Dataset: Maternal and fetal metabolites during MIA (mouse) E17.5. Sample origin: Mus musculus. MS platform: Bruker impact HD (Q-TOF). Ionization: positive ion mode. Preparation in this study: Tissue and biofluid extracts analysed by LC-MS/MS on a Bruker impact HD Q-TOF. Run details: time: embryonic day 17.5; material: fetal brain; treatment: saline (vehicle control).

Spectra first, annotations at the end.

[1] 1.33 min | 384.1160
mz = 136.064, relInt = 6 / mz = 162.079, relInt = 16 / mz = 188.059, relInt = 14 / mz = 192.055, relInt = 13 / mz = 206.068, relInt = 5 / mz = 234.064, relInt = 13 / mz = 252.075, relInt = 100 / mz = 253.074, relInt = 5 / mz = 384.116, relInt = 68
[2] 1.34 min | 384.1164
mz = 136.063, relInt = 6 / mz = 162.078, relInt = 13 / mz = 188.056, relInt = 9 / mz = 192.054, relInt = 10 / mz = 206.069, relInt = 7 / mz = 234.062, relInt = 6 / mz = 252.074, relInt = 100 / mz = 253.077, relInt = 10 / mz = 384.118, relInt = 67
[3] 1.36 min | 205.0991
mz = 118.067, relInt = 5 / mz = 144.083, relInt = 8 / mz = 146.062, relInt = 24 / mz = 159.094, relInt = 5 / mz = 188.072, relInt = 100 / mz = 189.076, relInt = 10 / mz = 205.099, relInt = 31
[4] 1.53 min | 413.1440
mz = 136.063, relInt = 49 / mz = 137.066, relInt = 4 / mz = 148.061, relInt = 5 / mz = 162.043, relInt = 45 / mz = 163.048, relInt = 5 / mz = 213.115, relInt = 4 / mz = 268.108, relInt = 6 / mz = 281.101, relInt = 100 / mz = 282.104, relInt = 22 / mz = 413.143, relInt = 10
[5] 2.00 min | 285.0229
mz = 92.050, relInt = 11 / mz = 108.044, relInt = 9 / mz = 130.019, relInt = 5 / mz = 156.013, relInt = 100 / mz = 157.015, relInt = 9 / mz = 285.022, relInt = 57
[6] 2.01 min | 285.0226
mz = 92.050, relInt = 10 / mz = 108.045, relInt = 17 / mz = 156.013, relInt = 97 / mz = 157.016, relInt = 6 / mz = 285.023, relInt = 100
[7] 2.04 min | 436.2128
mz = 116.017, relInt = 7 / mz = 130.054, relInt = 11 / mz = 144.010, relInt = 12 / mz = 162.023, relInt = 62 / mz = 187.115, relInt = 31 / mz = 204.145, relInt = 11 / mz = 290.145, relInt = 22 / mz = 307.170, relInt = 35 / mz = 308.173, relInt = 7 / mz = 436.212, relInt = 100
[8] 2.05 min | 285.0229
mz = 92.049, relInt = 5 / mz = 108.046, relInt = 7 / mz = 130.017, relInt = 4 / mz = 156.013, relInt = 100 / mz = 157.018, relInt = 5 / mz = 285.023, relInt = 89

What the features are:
1 (384.1160): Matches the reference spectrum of S-N6-succinyladenosine. Formula C14H17N5O8, ion [M+H]+, structure O=C(O)CC(Nc1ncnc2c1ncn2C1OC(CO)C(O)C1O)C(=O)O. (Purine nucleosides).
Fragment ions: 162.079: C7H8N5+; 234.064: C9H8N5O3+ (loss of C5H10O5); 252.075: C9H10N5O4+ (*n1cnc2c(NC(CC(=O)O)C(=O)O)ncnc21); 384.116: C14H18N5O8+ precursor
2 (384.1164): S-N6-succinyladenosine, C14H17N5O8, [M+H]+, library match (level 2). SMILES O=C(O)CC(Nc1ncnc2c1ncn2C1OC(CO)C(O)C1O)C(=O)O. Belongs to Nucleosides, nucleotides, and analogues / Purine nucleosides.
Fragment ions: 136.063: C5H6N5+ protonated adenine; 188.056: C7H10NO5+ (loss of C7H8N4O3); 252.074: C9H10N5O4+ (*n1cnc2c(NC(CC(=O)O)C(=O)O)ncnc21); 384.118: C14H18N5O8+ precursor
3 (205.0991): C11H12N2O2, seen as [M+H]+. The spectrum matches Tryptophan, NC(Cc1c[nH]c2ccccc12)C(=O)O (MSI level 2). The spectrum does not separate it from O=C(O)CNCc1c[nH]c2ccccc12. Belongs to Organoheterocyclic compounds / Indoles and derivatives.
Fragment ions: 118.067: C8H8N+ (loss of C3H5NO2); 144.083: C10H10N+ (loss of CH3NO2); 146.062: C9H8NO+ (loss of C2H5NO); 159.094: C10H11N2+ (loss of CH2O2); 188.072: C11H10NO2+ (loss of NH3); 205.099: C11H13N2O2+ precursor
4 (413.1440): Formula C15H20N6O8, ion [M+H]+. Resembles N6-Threonylcarbamoyladenosine (CC(O)C(NC(=O)Nc1ncnc2c1ncn2C1OC(CO)C(O)C1O)C(=O)O) but not peak for peak; possibly an isomer.
Fragment ions: 136.063: C5H6N5+; 281.101: C10H13N6O4+ (loss of C5H8O4); 413.143: C15H21N6O8+ precursor
5 (285.0229): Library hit: Sulfachloropyridazine; C10H9ClN4O2S; [M+H]+; Nc1ccc(S(=O)(=O)Nc2ccc(Cl)nn2)cc1. The isomer Sulfaclozine (Nc1ccc(S(=O)(=O)Nc2cncc(Cl)n2)cc1) fits about as well.
Fragment ions: 92.050: C6H6N+ (loss of C4H4ClN3O2S); 156.013: C6H6NO2S+ (loss of C4H4ClN3); 285.022: C10H10ClN4O2S+ precursor
6 (285.0226): [M+H]+ of Sulfachloropyridazine (C10H9ClN4O2S); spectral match. N(c1ccc(Cl)nn1)S(=O)(=O)c1ccc(N)cc1 The spectrum does not separate it from Sulfaclozine (Nc1ccc(S(=O)(=O)Nc2cncc(Cl)n2)cc1). Compound class: Benzenoids / Benzene and substituted derivatives.
Fragment ions: 92.050: C6H6N+ (loss of C4H4ClN3O2S); 108.045: C6H6NO+ (loss of C4H4ClN3OS); 156.013: C6H6NO2S+ (loss of C4H4ClN3); 285.023: C10H10ClN4O2S+ precursor
7 (436.2128): Likely formula C18H33N3O7S ([M+H]+, ion C18H34N3O7S+). Class: Carboxylic acids and derivatives.
Ranked candidates for C18H33N3O7S [M+H]+: NC(CCC(=O)NC(CSCCCCCCCCO)C(=O)NCC(=O)O)C(=O)O (in silico) (0.20); something else (0.80)
Fragment ions: 116.017: C4H6NOS+; 162.023: C5H8NO3S+; 204.145: C10H22NOS+; 290.145: C13H24NO4S+ (loss of C5H10N2O3); 307.170: C13H27N2O4S+ (loss of C5H7NO3); 436.212: C18H34N3O7S+ precursor
8 (285.0229): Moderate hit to Sulfachloropyridazine, Nc1ccc(S(=O)(=O)Nc2ccc(Cl)nn2)cc1; C10H9ClN4O2S as [M+H]+. The formula is firmer than the structure. The isomer Sulfaclozine (Nc1ccc(S(=O)(=O)Nc2cncc(Cl)n2)cc1) fits about as well.
Fragment ions: 108.046: C6H6NO+ (loss of C4H4ClN3OS); 130.017: C4H5ClN3+ (loss of C6H5NO2S); 156.013: C6H6NO2S+ (loss of C4H4ClN3); 285.023: C10H10ClN4O2S+ precursor
